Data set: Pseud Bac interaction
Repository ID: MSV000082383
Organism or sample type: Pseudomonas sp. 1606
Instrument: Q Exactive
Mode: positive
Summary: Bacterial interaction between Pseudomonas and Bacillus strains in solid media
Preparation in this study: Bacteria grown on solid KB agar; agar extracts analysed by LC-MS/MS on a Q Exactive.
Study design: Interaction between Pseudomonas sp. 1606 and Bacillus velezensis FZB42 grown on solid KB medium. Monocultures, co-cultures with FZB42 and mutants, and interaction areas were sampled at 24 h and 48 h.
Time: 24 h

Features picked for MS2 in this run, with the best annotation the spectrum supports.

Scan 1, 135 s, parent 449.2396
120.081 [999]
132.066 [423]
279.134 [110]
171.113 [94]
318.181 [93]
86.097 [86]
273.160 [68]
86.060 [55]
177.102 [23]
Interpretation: Likely formula C22H32N4O6 ([M+H]+, ion C22H33N4O6+). Likely class: Carboxylic acids and derivatives. Confidence 1.00.
Structure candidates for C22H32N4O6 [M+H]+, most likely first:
- CC(C)CC(N)C(=O)NCC(=O)NC(Cc1ccccc1)C(=O)N1CC(O)CC1C(=O)O (in silico), p=0.17
- not listed, p=0.83
Assigned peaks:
- m/z 318.181 C17H24N3O3+
- m/z 279.134 C14H19N2O4+
- m/z 273.160 C16H21N2O2+
- m/z 171.113 C8H15N2O2+
- m/z 132.066 C5H10NO3+
- m/z 120.081 C8H10N+
- m/z 86.097 C5H12N+
- m/z 86.060 C4H8NO+

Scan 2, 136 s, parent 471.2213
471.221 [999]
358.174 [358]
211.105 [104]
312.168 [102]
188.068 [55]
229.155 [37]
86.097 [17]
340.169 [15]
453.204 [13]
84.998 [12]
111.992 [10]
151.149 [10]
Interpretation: Likely formula C22H32N4O6 ([M+Na]+, ion C22H32N4NaO6+). Likely class: Carboxylic acids and derivatives. This ion alone may not settle the call. Confidence 0.93.
Assigned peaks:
- m/z 471.221 C22H32N4NaO6+ precursor
- m/z 358.174 C17H25N3NaO4+
- m/z 312.168 C16H23N3NaO2+
- m/z 229.155 C11H21N2O3+
- m/z 211.105 C8H16N2NaO3+
- m/z 188.068 C9H11NNaO2+
- m/z 86.097 C5H12N+

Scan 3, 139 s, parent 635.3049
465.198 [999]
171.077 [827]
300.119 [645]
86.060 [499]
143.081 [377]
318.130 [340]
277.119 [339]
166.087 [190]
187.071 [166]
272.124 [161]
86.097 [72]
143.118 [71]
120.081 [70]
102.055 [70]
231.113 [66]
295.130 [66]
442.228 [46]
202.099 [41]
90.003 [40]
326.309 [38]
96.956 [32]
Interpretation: Likely formula C29H42N6O10 ([M+H]+, ion C29H43N6O10+). Likely class: Carboxylic acids and derivatives. Confidence 0.97.
Structure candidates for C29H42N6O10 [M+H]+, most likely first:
- CCC(C)C(NC(=O)CN)C(=O)N1CC(O)CC1C(=O)NCC(=O)NC(CCC(=O)O)C(=O)NC(Cc1ccccc1)C(=O)O (in silico), p=0.13
- CC(C)CC(NC(=O)CN)C(=O)N1CC(O)CC1C(=O)NCC(=O)NC(CCC(=O)O)C(=O)NC(Cc1ccccc1)C(=O)O (in silico), p=0.06
- not listed, p=0.81
Assigned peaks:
- m/z 465.198 C21H29N4O8+
- m/z 442.228 C19H32N5O7+
- m/z 318.130 C12H20N3O7+
- m/z 300.119 C12H18N3O6+
- m/z 272.124 C11H18N3O5+
- m/z 231.113 C13H15N2O2+
- m/z 187.071 C7H11N2O4+
- m/z 171.077 C7H11N2O3+
- m/z 166.087 C9H12NO2+
- m/z 143.118 C7H15N2O+
- m/z 143.081 C6H11N2O2+
- m/z 120.081 C8H10N+
- m/z 102.055 C4H8NO2+
- m/z 86.097 C5H12N+
- m/z 86.060 C4H8NO+

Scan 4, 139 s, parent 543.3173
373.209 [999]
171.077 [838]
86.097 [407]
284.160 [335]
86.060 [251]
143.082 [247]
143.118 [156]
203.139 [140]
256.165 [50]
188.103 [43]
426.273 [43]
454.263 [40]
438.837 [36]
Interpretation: Likely formula C24H42N6O8 ([M+H]+, ion C24H43N6O8+). Likely class: Carboxylic acids and derivatives. Confidence 0.98.
Assigned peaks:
- m/z 373.209 C16H29N4O6+
- m/z 284.160 C13H22N3O4+
- m/z 256.165 C12H22N3O3+
- m/z 203.139 C9H19N2O3+
- m/z 188.103 C7H14N3O3+
- m/z 171.077 C7H11N2O3+
- m/z 143.118 C7H15N2O+
- m/z 143.082 C6H11N2O2+
- m/z 86.097 C5H12N+
- m/z 86.060 C4H8NO+

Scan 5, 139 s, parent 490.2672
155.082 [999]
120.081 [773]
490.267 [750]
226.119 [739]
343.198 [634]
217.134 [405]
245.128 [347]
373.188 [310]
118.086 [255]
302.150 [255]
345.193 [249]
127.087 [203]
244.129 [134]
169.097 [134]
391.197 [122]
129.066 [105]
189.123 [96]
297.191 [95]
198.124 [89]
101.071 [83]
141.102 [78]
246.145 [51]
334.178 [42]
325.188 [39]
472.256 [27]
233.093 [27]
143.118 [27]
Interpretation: Likely formula C24H35N5O6 ([M+H]+, ion C24H36N5O6+). Likely class: Polypeptides. Confidence 1.00.
Structure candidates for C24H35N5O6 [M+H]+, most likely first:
- CC(NC(=O)CNC(=O)C1CCCN1C(=O)C(N)Cc1ccccc1)C(=O)NC(C(=O)O)C(C)C (in silico), p=0.22
- not listed, p=0.78
Assigned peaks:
- m/z 490.267 C24H36N5O6+ precursor
- m/z 391.197 C19H27N4O5+ (loss of C5H9NO)
- m/z 373.188 C19H25N4O4+
- m/z 345.193 C18H25N4O3+
- m/z 343.198 C15H27N4O5+
- m/z 302.150 C16H20N3O3+
- m/z 246.145 C10H20N3O4+
- m/z 245.128 C14H17N2O2+
- m/z 244.129 C10H18N3O4+
- m/z 226.119 C10H16N3O3+
- m/z 217.134 C13H17N2O+
- m/z 198.124 C9H16N3O2+
- m/z 189.123 C8H17N2O3+
- m/z 169.097 C8H13N2O2+
- m/z 155.082 C7H11N2O2+
- m/z 141.102 C7H13N2O+
- m/z 129.066 C5H9N2O2+
- m/z 127.087 C6H11N2O+
- m/z 120.081 C8H10N+
- m/z 118.086 C5H12NO2+
- m/z 101.071 C4H9N2O+

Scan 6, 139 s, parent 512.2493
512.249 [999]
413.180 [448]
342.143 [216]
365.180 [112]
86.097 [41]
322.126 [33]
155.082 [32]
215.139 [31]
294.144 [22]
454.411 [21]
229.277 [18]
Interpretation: Likely formula C24H35N5O6 ([M+Na]+, ion C24H35N5NaO6+). Likely class: Polypeptides. This ion alone may not settle the call. Confidence 0.93.
Assigned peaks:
- m/z 512.249 C24H35N5NaO6+ precursor
- m/z 413.180 C19H26N4NaO5+ (loss of C5H9NO)
- m/z 365.180 C15H26N4NaO5+
- m/z 322.126 C14H21NNaO6+
- m/z 294.144 C14H20N3O4+
- m/z 215.139 C10H19N2O3+
- m/z 155.082 C7H11N2O2+
- m/z 86.097 C5H12N+

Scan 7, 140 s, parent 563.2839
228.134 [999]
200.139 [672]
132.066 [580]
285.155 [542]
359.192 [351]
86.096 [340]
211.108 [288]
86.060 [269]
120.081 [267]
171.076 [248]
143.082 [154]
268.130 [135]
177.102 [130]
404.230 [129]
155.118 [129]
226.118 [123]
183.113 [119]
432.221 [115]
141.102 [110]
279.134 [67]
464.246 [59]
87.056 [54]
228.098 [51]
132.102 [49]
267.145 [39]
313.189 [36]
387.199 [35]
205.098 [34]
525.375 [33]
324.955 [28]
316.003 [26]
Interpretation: Likely formula C26H38N6O8 ([M+H]+, ion C26H39N6O8+). Likely class: Polypeptides. Confidence 0.93.
Structure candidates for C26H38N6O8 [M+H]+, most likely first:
- CC(C)CC(NC(=O)C(N)CC(N)=O)C(=O)NCC(=O)NC(Cc1ccccc1)C(=O)N1CC(O)CC1C(=O)O (in silico), p=0.13
- not listed, p=0.87
Assigned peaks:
- m/z 432.221 C18H32N4O8+•
- m/z 404.230 C20H30N5O4+
- m/z 359.192 C15H27N4O6+
- m/z 268.130 C12H18N3O4+
- m/z 228.134 C10H18N3O3+
- m/z 228.098 C9H14N3O4+
- m/z 226.118 C10H16N3O3+
- m/z 211.108 C10H15N2O3+
- m/z 200.139 C9H18N3O2+
- m/z 183.113 C9H15N2O2+
- m/z 177.102 C10H13N2O+
- m/z 171.076 C7H11N2O3+
- m/z 155.118 C8H15N2O+
- m/z 143.082 C6H11N2O2+
- m/z 141.102 C7H13N2O+
- m/z 132.102 C6H14NO2+
- m/z 132.066 C5H10NO3+
- m/z 120.081 C8H10N+
- m/z 87.056 C3H7N2O+
- m/z 86.096 C5H12N+
- m/z 86.060 C4H8NO+

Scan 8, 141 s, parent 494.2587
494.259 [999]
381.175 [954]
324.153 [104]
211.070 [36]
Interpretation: Likely formula C21H37N5O7 ([M+Na]+, ion C21H37N5NaO7+). Confidence 0.99.
Assigned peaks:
- m/z 494.259 C21H37N5NaO7+ precursor
- m/z 381.175 C15H26N4NaO6+
- m/z 324.153 C13H23N3NaO5+

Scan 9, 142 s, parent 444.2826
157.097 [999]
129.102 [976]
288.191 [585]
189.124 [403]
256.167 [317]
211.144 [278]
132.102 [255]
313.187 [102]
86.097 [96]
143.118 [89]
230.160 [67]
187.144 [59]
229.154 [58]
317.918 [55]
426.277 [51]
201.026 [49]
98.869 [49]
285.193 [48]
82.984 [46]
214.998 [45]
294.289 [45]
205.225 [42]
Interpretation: Likely formula C20H37N5O6 ([M+H]+, ion C20H38N5O6+). Likely class: Polypeptides. Confidence 0.98.
Assigned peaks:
- m/z 313.187 C14H25N4O4+
- m/z 288.191 C13H26N3O4+
- m/z 256.167 C12H22N3O3+
- m/z 229.154 C11H21N2O3+
- m/z 211.144 C11H19N2O2+
- m/z 201.026 C5H5N4O5+
- m/z 189.124 C8H17N2O3+
- m/z 187.144 C9H19N2O2+
- m/z 157.097 C7H13N2O2+
- m/z 143.118 C7H15N2O+
- m/z 132.102 C6H14NO2+
- m/z 129.102 C6H13N2O+
- m/z 86.097 C5H12N+

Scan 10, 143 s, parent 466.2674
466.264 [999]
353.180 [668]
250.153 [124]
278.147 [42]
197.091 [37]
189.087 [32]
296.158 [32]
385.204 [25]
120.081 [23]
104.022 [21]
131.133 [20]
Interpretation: No annotation.

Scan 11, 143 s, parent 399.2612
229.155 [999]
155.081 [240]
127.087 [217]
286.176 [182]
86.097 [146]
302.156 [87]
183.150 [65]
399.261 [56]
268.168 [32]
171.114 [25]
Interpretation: Level 3: related to the [M+H]+ ion of diprotin A, CCC(C)C(N)C(=O)N1CCCC1C(=O)NC(C(=O)O)C(C)CC, with +C2H3NO (+57.0215 Da). That gives C19H34N4O5 ([M+H]+). The formula is firmer than the structure.
Assigned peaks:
- m/z 399.261 C19H35N4O5+ precursor
- m/z 286.176 C13H24N3O4+
- m/z 229.155 C11H21N2O3+
- m/z 155.081 C7H11N2O2+
- m/z 127.087 C6H11N2O+
- m/z 86.097 C5H12N+

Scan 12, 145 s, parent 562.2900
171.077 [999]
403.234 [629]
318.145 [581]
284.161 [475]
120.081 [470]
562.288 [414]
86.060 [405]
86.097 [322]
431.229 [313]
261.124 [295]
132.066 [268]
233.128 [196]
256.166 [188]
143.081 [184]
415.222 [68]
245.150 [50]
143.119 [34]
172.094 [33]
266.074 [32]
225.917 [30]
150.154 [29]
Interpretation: Likely formula C27H39N5O8 ([M+H]+, ion C27H40N5O8+). Likely class: Carboxylic acids and derivatives. Confidence 0.98.
Assigned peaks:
- m/z 562.288 C27H40N5O8+ precursor
- m/z 431.229 C22H31N4O5+
- m/z 415.222 C23H31N2O5+
- m/z 318.145 C16H20N3O4+
- m/z 284.161 C13H22N3O4+
- m/z 261.124 C14H17N2O3+
- m/z 256.166 C12H22N3O3+
- m/z 245.150 C11H21N2O4+
- m/z 233.128 C13H17N2O2+
- m/z 171.077 C7H11N2O3+
- m/z 143.081 C6H11N2O2+
- m/z 132.066 C5H10NO3+
- m/z 120.081 C8H10N+
- m/z 86.097 C5H12N+
- m/z 86.060 C4H8NO+

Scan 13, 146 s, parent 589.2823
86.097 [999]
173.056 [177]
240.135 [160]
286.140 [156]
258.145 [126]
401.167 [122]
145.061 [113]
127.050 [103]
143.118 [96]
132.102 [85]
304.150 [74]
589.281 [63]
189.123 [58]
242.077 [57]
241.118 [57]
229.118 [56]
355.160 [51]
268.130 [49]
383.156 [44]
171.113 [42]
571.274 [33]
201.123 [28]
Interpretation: Likely formula C24H40N6O11 ([M+H]+, ion C24H41N6O11+). Confidence 0.95.
Assigned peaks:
- m/z 589.281 C24H41N6O11+ precursor
- m/z 401.167 C16H25N4O8+
- m/z 304.150 C12H22N3O6+
- m/z 286.140 C12H20N3O5+
- m/z 268.130 C12H18N3O4+
- m/z 258.145 C11H20N3O4+
- m/z 242.077 C9H12N3O5+
- m/z 241.118 C11H17N2O4+
- m/z 240.135 C11H18N3O3+
- m/z 229.118 C10H17N2O4+
- m/z 189.123 C8H17N2O3+
- m/z 173.056 C6H9N2O4+
- m/z 171.113 C8H15N2O2+
- m/z 145.061 C5H9N2O3+
- m/z 143.118 C7H15N2O+
- m/z 132.102 C6H14NO2+
- m/z 127.050 C5H7N2O2+
- m/z 86.097 C5H12N+

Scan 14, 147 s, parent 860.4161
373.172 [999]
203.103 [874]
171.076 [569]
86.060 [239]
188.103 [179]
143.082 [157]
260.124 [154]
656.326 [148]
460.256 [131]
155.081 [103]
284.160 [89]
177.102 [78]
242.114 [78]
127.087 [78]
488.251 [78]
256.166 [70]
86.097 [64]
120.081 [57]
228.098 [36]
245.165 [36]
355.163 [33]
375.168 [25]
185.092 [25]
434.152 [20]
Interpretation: Likely formula C39H57N9O13 ([M+H]+, ion C39H58N9O13+). Likely class: Polypeptides. Confidence 0.93.
Assigned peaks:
- m/z 284.160 C13H22N3O4+
- m/z 260.124 C10H18N3O5+
- m/z 256.166 C12H22N3O3+
- m/z 242.114 C10H16N3O4+
- m/z 203.103 C8H15N2O4+
- m/z 188.103 C7H14N3O3+
- m/z 177.102 C10H13N2O+
- m/z 171.076 C7H11N2O3+
- m/z 155.081 C7H11N2O2+
- m/z 143.082 C6H11N2O2+
- m/z 127.087 C6H11N2O+
- m/z 120.081 C8H10N+
- m/z 86.097 C5H12N+
- m/z 86.060 C4H8NO+

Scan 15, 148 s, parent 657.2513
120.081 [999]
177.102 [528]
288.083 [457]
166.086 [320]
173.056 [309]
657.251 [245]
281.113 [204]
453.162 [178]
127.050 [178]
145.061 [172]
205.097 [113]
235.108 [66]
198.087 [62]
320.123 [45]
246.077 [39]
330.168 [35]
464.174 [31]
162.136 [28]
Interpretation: Likely formula C30H36N6O11 ([M+H]+, ion C30H37N6O11+). Likely class: Polypeptides. Confidence 0.97.
Structure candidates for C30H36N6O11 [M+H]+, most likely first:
- NCC(=O)NC(Cc1ccccc1)C(=O)NC(CC(=O)O)C(=O)NCC(=O)NC(CC(=O)O)C(=O)NC(Cc1ccccc1)C(=O)O (in silico), p=0.20
- NC(Cc1ccccc1)C(=O)NCC(=O)NC(CC(=O)O)C(=O)NCC(=O)NC(CC(=O)O)C(=O)NC(Cc1ccccc1)C(=O)O (in silico), p=0.03
- not listed, p=0.77
Assigned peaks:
- m/z 657.251 C30H37N6O11+ precursor
- m/z 453.162 C19H25N4O9+
- m/z 288.083 C10H14N3O7+
- m/z 281.113 C13H17N2O5+
- m/z 235.108 C12H15N2O3+
- m/z 205.097 C11H13N2O2+
- m/z 198.087 C8H12N3O3+
- m/z 177.102 C10H13N2O+
- m/z 173.056 C6H9N2O4+
- m/z 166.086 C9H12NO2+
- m/z 145.061 C5H9N2O3+
- m/z 127.050 C5H7N2O2+
- m/z 120.081 C8H10N+

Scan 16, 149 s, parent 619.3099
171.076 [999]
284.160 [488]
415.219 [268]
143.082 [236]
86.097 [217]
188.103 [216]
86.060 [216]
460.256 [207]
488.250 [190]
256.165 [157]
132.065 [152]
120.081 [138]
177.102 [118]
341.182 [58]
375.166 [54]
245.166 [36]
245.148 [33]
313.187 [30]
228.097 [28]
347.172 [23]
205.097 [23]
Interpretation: Likely formula C29H42N6O9 ([M+H]+, ion C29H43N6O9+). Likely class: Carboxylic acids and derivatives. Confidence 1.00.
Structure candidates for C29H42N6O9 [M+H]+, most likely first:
- CC(C)CC(NC(=O)CNC(=O)C1CC(O)CN1C(=O)C(Cc1ccccc1)NC(=O)CN)C(=O)N1CC(O)CC1C(=O)O (in silico), p=0.12
- CCC(C)C(NC(=O)CNC(=O)C1CC(O)CN1C(=O)C(Cc1ccccc1)NC(=O)CN)C(=O)N1CC(O)CC1C(=O)O (in silico), p=0.03
- not listed, p=0.85
Assigned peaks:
- m/z 488.250 C24H34N5O6+
- m/z 415.219 C18H31N4O7+
- m/z 284.160 C13H22N3O4+
- m/z 256.165 C12H22N3O3+
- m/z 188.103 C7H14N3O3+
- m/z 177.102 C10H13N2O+
- m/z 171.076 C7H11N2O3+
- m/z 143.082 C6H11N2O2+
- m/z 132.065 C5H10NO3+
- m/z 120.081 C8H10N+
- m/z 86.097 C5H12N+
- m/z 86.060 C4H8NO+

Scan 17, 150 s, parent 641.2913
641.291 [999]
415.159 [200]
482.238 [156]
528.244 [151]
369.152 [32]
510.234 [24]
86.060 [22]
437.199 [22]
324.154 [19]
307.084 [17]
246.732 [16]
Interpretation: Likely formula C29H42N6O9 ([M+Na]+, ion C29H42N6NaO9+). Likely class: Carboxylic acids and derivatives. Confidence 0.98.
Assigned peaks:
- m/z 641.291 C29H42N6NaO9+ precursor
- m/z 324.154 C13H23N3NaO5+
- m/z 86.060 C4H8NO+

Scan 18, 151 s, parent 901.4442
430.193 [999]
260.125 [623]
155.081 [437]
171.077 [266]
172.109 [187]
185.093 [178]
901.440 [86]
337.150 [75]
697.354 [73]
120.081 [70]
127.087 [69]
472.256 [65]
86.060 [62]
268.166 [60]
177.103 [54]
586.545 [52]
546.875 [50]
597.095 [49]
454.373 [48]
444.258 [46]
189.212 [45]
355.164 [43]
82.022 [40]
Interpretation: Ion formula C41H61N10O13+; adduct and structure open. This ion alone may not settle the call. Confidence 0.91.
Assigned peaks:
- m/z 901.440 C41H61N10O13+ precursor
- m/z 355.164 C16H19N8O2+
- m/z 268.166 C13H22N3O3+
- m/z 185.093 C8H13N2O3+
- m/z 177.103 C10H13N2O+
- m/z 172.109 C7H14N3O2+
- m/z 171.077 C7H11N2O3+
- m/z 155.081 C7H11N2O2+
- m/z 127.087 C6H11N2O+
- m/z 120.081 C8H10N+
- m/z 86.060 C4H8NO+
